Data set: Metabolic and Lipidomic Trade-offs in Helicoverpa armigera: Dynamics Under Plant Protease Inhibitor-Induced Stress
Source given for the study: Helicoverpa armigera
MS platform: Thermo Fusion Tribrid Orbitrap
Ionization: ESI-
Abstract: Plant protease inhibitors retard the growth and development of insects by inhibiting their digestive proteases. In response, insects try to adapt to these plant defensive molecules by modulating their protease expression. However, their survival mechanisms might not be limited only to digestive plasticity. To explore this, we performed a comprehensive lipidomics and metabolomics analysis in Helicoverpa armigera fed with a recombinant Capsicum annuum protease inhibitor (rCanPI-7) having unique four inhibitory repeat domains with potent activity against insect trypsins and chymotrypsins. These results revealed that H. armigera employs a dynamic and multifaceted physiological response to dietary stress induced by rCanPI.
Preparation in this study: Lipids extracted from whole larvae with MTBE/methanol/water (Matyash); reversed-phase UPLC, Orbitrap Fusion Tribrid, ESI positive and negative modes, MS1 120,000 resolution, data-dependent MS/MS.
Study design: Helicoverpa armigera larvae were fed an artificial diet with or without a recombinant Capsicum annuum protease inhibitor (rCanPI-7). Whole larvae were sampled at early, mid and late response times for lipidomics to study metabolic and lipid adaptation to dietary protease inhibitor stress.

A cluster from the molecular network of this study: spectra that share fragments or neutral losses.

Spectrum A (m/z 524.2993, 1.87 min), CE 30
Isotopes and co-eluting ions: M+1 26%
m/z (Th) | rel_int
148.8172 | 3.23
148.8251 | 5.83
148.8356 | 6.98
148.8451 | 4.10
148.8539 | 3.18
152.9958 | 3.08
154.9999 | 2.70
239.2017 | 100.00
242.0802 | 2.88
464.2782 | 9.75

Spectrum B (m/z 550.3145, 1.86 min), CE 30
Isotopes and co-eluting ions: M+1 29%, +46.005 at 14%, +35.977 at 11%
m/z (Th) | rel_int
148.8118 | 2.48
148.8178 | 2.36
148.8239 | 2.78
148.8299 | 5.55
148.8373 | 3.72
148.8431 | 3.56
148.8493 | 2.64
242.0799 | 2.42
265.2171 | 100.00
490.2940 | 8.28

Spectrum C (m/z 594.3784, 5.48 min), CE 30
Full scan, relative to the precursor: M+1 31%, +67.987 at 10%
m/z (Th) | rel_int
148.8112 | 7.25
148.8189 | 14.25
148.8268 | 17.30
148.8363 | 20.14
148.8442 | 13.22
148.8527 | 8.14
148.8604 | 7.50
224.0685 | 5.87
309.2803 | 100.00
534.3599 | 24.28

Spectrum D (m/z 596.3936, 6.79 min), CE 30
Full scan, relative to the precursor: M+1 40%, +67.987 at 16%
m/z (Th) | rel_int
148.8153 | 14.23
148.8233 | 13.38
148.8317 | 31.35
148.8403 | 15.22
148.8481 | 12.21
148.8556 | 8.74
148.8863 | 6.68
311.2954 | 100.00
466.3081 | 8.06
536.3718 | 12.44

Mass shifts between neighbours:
C vs A: delta m/z 70.0790, +C5H10
D vs C: delta m/z 2.0152, +H2
B vs A: delta m/z 26.0152, +C2H2

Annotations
C: Peaks explained: 309.2803 C20H37O2-, 224.0685 C7H15NO5P-. [M+HCOO]- of LPC 20:1, C28H56NO7P (rule-based lipid annotation).
A: Level 3: LPC 15:1 | C23H46NO7P | [M+HCOO]-. Double-bond position and branching are not determined.
D: LPC 20:0, C28H58NO7P, [M+HCOO]-; lysophosphatidylcholine by its class-specific fragments.
B: Level 3: LPC 17:2 | C25H48NO7P | [M+HCOO]-.
